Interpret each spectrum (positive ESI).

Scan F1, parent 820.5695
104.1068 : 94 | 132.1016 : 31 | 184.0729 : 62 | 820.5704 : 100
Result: No annotation. Elutes at 20.2 min.

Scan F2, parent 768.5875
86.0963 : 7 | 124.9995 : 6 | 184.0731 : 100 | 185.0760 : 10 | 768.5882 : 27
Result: ether phosphatidylcholine; PC O-36:4; C44H82NO7P; [M+H]+. Elutes at 20.0 min.
Assigned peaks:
- m/z 86.0963 C5H12N+
- m/z 124.9995 C2H6O4P+
- m/z 184.0731 C5H15NO4P+
- m/z 768.5882 C44H83NO7P+ (precursor)

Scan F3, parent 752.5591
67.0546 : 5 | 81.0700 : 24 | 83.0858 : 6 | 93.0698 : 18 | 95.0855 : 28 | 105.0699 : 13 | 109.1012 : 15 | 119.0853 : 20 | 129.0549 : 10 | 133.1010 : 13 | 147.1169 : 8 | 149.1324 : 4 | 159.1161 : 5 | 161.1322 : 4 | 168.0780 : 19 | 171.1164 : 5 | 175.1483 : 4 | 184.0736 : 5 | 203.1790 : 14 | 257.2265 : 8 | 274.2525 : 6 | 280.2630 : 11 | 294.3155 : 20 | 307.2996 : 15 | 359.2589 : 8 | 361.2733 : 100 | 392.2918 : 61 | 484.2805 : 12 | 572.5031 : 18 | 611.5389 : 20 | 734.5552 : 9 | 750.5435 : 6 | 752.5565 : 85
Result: Composition C43H79NO7P+; not identified further. Class: Glycerophospholipids. (p = 1.00). Elutes at 20.2 min.
Assigned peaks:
- m/z 67.0546 C5H7+
- m/z 81.0700 C6H9+
- m/z 83.0858 C6H11+
- m/z 93.0698 C7H9+
- m/z 95.0855 C7H11+
- m/z 105.0699 C8H9+
- m/z 109.1012 C8H13+
- m/z 119.0853 C9H11+
- m/z 129.0549 C6H9O3+
- m/z 133.1010 C10H13+
- m/z 147.1169 C11H15+
- m/z 149.1324 C11H17+
- m/z 159.1161 C12H15+
- m/z 161.1322 C12H17+
- m/z 168.0780 C5H15NO3P+
- m/z 171.1164 C13H15+
- m/z 175.1483 C13H19+
- m/z 184.0736 C5H15NO4P+
- m/z 203.1790 C15H23+
- m/z 257.2265 C19H29+
- m/z 274.2525 C19H32N+
- m/z 280.2630 C18H34NO+
- m/z 294.3155 C20H40N+
- m/z 307.2996 C21H39O+
- m/z 359.2589 C23H35O3+
- m/z 361.2733 C23H37O3+
- m/z 392.2918 C20H43NO4P+
- m/z 484.2805 C25H43NO6P+
- m/z 572.5031 C37H66NO3+
- m/z 611.5389 C41H71O3+
- m/z 752.5565 C43H79NO7P+ (precursor)

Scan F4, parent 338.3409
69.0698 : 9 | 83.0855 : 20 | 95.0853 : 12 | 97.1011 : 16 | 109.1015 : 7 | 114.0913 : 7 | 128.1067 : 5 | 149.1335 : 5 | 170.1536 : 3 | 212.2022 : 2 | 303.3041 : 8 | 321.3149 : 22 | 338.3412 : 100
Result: [M+H]+ of C22H43NO. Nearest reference: FA 22:1 amide; the fit is partial. Belongs to fatty acid amide. Elutes at 20.0 min.
Assigned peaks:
- m/z 69.0698 C5H9+
- m/z 83.0855 C6H11+
- m/z 95.0853 C7H11+
- m/z 97.1011 C7H13+
- m/z 109.1015 C8H13+
- m/z 114.0913 C6H12NO+
- m/z 149.1335 C11H17+
- m/z 303.3041 C22H39+ (loss of H2O + NH3)
- m/z 321.3149 C22H41O+ (loss of NH3)
- m/z 338.3412 C22H44NO+ (precursor)

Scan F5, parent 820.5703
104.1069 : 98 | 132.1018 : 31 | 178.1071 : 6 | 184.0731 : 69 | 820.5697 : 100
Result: Not annotated. Elutes at 20.1 min.

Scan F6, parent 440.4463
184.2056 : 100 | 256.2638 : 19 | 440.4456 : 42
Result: C28H58NO2+; most likely C28H57NO2 as [M+H]+. No structure assigned. (p = 0.93). Elutes at 20.0 min.
Assigned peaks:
- m/z 184.2056 C12H26N+
- m/z 256.2638 C16H34NO+
- m/z 440.4456 C28H58NO2+ (precursor)

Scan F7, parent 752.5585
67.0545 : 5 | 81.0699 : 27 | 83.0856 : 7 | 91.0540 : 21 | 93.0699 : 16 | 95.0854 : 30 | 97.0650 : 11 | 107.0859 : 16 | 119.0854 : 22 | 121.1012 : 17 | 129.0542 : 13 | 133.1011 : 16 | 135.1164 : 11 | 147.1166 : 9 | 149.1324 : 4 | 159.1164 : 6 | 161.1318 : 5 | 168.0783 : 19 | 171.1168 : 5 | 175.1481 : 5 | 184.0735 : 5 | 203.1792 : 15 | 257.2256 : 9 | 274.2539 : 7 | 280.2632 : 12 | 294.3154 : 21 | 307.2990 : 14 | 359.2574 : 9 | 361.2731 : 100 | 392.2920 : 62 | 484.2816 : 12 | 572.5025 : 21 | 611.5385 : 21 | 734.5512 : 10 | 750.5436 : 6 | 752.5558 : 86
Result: Composition C43H79NO7P+; not identified further. Class: Glycerophospholipids. (p = 1.00). Elutes at 20.2 min.
Assigned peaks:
- m/z 67.0545 C5H7+
- m/z 81.0699 C6H9+
- m/z 83.0856 C6H11+
- m/z 91.0540 C7H7+
- m/z 93.0699 C7H9+
- m/z 95.0854 C7H11+
- m/z 97.0650 C6H9O+
- m/z 107.0859 C8H11+
- m/z 119.0854 C9H11+
- m/z 121.1012 C9H13+
- m/z 129.0542 C6H9O3+
- m/z 133.1011 C10H13+
- m/z 135.1164 C10H15+
- m/z 147.1166 C11H15+
- m/z 149.1324 C11H17+
- m/z 159.1164 C12H15+
- m/z 161.1318 C12H17+
- m/z 168.0783 C5H15NO3P+
- m/z 171.1168 C13H15+
- m/z 175.1481 C13H19+
- m/z 184.0735 C5H15NO4P+
- m/z 203.1792 C15H23+
- m/z 257.2256 C19H29+
- m/z 274.2539 C19H32N+
- m/z 280.2632 C18H34NO+
- m/z 294.3154 C20H40N+
- m/z 307.2990 C21H39O+
- m/z 359.2574 C23H35O3+
- m/z 361.2731 C23H37O3+
- m/z 392.2920 C20H43NO4P+
- m/z 484.2816 C25H43NO6P+
- m/z 572.5025 C37H66NO3+
- m/z 611.5385 C41H71O3+
- m/z 734.5512 C43H77NO6P+ (loss of H2O)
- m/z 752.5558 C43H79NO7P+ (precursor)

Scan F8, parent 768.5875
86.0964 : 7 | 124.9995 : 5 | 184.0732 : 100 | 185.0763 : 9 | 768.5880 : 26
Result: ether phosphatidylcholine; PC O-36:4; C44H82NO7P; [M+H]+. Elutes at 20.1 min.
Assigned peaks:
- m/z 86.0964 C5H12N+
- m/z 124.9995 C2H6O4P+
- m/z 184.0732 C5H15NO4P+
- m/z 768.5880 C44H83NO7P+ (precursor)

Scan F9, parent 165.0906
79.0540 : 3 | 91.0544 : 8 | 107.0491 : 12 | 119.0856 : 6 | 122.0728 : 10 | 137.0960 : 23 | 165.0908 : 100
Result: Composition C10H13O2+; not identified further. (p = 1.00). Elutes at 20.2 min.
Assigned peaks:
- m/z 79.0540 C6H7+ (loss of C4H6O2)
- m/z 91.0544 C7H7+ (loss of C3H6O2)
- m/z 107.0491 C7H7O+ (loss of C3H6O)
- m/z 119.0856 C9H11+ (loss of CH2O2)
- m/z 122.0728 C8H10O+•
- m/z 137.0960 C9H13O+ (loss of CO)
- m/z 165.0908 C10H13O2+ (precursor)

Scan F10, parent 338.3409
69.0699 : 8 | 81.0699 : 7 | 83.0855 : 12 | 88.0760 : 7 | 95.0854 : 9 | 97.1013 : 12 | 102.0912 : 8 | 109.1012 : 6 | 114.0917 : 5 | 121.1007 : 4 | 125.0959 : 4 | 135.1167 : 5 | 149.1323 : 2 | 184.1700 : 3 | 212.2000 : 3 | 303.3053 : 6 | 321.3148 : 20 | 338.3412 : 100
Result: Level 3: C22H43NO | [M+H]+ | FA 22:1 amide or isomer. Belongs to fatty acid amide. Elutes at 20.2 min.
Assigned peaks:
- m/z 69.0699 C5H9+
- m/z 81.0699 C6H9+
- m/z 83.0855 C6H11+
- m/z 95.0854 C7H11+
- m/z 97.1013 C7H13+
- m/z 109.1012 C8H13+
- m/z 114.0917 C6H12NO+
- m/z 121.1007 C9H13+
- m/z 135.1167 C10H15+
- m/z 149.1323 C11H17+
- m/z 303.3053 C22H39+ (loss of H2O + NH3)
- m/z 321.3148 C22H41O+ (loss of NH3)
- m/z 338.3412 C22H44NO+ (precursor)

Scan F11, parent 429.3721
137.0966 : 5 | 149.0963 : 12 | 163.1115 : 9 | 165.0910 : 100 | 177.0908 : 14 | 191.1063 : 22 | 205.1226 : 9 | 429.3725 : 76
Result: Composition C29H49O2+; not identified further. Class: Prenol lipids. (p = 0.98). Elutes at 20.2 min.
Assigned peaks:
- m/z 137.0966 C9H13O+
- m/z 149.0963 C10H13O+
- m/z 163.1115 C11H15O+
- m/z 165.0910 C10H13O2+
- m/z 177.0908 C11H13O2+
- m/z 191.1063 C12H15O2+
- m/z 205.1226 C13H17O2+
- m/z 429.3725 C29H49O2+ (precursor)

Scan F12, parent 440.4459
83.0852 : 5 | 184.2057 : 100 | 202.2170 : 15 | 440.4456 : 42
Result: Composition C28H58NO2+; not identified further. Class: Fatty Acyls. (p = 0.98). Elutes at 20.2 min.
Possible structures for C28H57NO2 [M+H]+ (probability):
- 0.06 6-(hexylamino)hexyl 2-hexyldecanoate, CCCCCCCCC(CCCCCC)C(=O)OCCCCCCNCCCCCC
- 0.05 6-(dipropylamino)hexyl 2-hexyldecanoate, CCCCCCCCC(CCCCCC)C(=O)OCCCCCCN(CCC)CCC
- 0.04 (dodecylamino) hexadecanoate, CCCCCCCCCCCCCCCC(=O)ONCCCCCCCCCCCC
- 0.85 other
Assigned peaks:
- m/z 83.0852 C6H11+
- m/z 184.2057 C12H26N+
- m/z 202.2170 C12H28NO+
- m/z 440.4456 C28H58NO2+ (precursor)

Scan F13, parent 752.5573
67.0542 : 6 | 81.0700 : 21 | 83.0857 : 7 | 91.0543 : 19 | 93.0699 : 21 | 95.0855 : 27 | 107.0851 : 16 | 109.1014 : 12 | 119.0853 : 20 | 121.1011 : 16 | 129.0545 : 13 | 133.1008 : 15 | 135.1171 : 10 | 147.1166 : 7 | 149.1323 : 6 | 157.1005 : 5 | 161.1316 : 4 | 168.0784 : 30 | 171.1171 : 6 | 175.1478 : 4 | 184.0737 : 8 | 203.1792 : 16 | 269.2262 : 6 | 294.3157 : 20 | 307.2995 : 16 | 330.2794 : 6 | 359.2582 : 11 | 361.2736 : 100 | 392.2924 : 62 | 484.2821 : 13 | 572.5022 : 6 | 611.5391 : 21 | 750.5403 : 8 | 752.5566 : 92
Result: Composition C43H79NO7P+; not identified further. Class: Glycerophospholipids. (p = 1.00). Elutes at 19.9 min.
Assigned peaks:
- m/z 67.0542 C5H7+
- m/z 81.0700 C6H9+
- m/z 83.0857 C6H11+
- m/z 91.0543 C7H7+
- m/z 93.0699 C7H9+
- m/z 95.0855 C7H11+
- m/z 107.0851 C8H11+
- m/z 109.1014 C8H13+
- m/z 119.0853 C9H11+
- m/z 121.1011 C9H13+
- m/z 129.0545 C6H9O3+
- m/z 133.1008 C10H13+
- m/z 135.1171 C10H15+
- m/z 147.1166 C11H15+
- m/z 149.1323 C11H17+
- m/z 157.1005 C12H13+
- m/z 161.1316 C12H17+
- m/z 168.0784 C5H15NO3P+
- m/z 171.1171 C13H15+
- m/z 175.1478 C13H19+
- m/z 184.0737 C5H15NO4P+
- m/z 203.1792 C15H23+
- m/z 269.2262 C20H29+
- m/z 294.3157 C20H40N+
- m/z 307.2995 C21H39O+
- m/z 330.2794 C22H36NO+
- m/z 359.2582 C23H35O3+
- m/z 361.2736 C23H37O3+
- m/z 392.2924 C20H43NO4P+
- m/z 484.2821 C25H43NO6P+
- m/z 572.5022 C37H66NO3+
- m/z 611.5391 C41H71O3+
- m/z 752.5566 C43H79NO7P+ (precursor)

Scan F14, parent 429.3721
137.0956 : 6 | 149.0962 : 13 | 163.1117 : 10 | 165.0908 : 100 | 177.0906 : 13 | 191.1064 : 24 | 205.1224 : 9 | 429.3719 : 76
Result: Composition C29H49O2+; not identified further. Class: Prenol lipids. (p = 0.99). Elutes at 20.2 min.
Possible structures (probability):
- 0.12 Cc1c(C)c2c(c(C)c1O)C=CC(C)(CCCC(C)CCCC(C)CCCC(C)C)O2 as [M+H]+
- 0.09 Tocopherylquinone, CC1=C(C)C(=O)C(CCC(C)(O)CCCC(C)CCCC(C)CCCC(C)C)=C(C)C1=O as [M+H-H2O]+
- 0.04 Cc1c(C)c2c(c(C)c1O)CCC(C)(CCCC(C)CCCC(C)CCCC(C)(C)O)O2 as [M+H-H2O]+
- 0.03 13-hydroxy-alpha-tocopherol, Cc1c(C)c2c(c(C)c1O)CCC(C)(CCCC(C)CCCC(C)CCCC(C)CO)O2 as [M+H-H2O]+
- 0.72 other
Assigned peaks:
- m/z 137.0956 C9H13O+
- m/z 149.0962 C10H13O+
- m/z 163.1117 C11H15O+
- m/z 165.0908 C10H13O2+
- m/z 177.0906 C11H13O2+
- m/z 191.1064 C12H15O2+
- m/z 205.1224 C13H17O2+
- m/z 429.3719 C29H49O2+ (precursor)

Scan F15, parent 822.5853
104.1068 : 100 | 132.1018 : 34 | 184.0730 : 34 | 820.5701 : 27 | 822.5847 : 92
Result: Not annotated. Elutes at 20.4 min.

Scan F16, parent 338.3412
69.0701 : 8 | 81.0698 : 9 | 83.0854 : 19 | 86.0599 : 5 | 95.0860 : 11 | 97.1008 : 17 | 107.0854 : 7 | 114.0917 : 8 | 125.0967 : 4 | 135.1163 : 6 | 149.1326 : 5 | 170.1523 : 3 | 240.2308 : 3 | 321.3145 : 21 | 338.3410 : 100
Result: Level 3: C22H43NO | [M+H]+ | FA 22:1 amide or isomer. (fatty acid amide). Elutes at 20.4 min.
Assigned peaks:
- m/z 69.0701 C5H9+
- m/z 81.0698 C6H9+
- m/z 83.0854 C6H11+
- m/z 95.0860 C7H11+
- m/z 97.1008 C7H13+
- m/z 107.0854 C8H11+
- m/z 114.0917 C6H12NO+
- m/z 135.1163 C10H15+
- m/z 149.1326 C11H17+
- m/z 321.3145 C22H41O+ (loss of NH3)
- m/z 338.3410 C22H44NO+ (precursor)

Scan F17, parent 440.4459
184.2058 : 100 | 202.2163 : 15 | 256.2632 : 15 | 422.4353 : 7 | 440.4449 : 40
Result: C28H58NO2+; most likely C28H57NO2 as [M+H]+. No structure assigned. (p = 0.95). Elutes at 20.2 min.
Assigned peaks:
- m/z 184.2058 C12H26N+
- m/z 202.2163 C12H28NO+
- m/z 256.2632 C16H34NO+
- m/z 422.4353 C28H56NO+ (loss of H2O)
- m/z 440.4449 C28H58NO2+ (precursor)

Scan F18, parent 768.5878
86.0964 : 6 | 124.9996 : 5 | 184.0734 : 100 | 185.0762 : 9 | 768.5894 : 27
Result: Level 3: PC O-36:4 | C44H82NO7P | [M+H]+. Elutes at 20.1 min.
Assigned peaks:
- m/z 86.0964 C5H12N+
- m/z 124.9996 C2H6O4P+
- m/z 184.0734 C5H15NO4P+
- m/z 768.5894 C44H83NO7P+ (precursor)

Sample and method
Organism or sample type: Orbicella faveolata
MS platform: impact II
Preparation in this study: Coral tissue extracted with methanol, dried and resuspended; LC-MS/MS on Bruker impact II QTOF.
Treatment: amoxicillin and epoxy
Setting: ECA
Material: coral tissue extract
Time: Summer
Project: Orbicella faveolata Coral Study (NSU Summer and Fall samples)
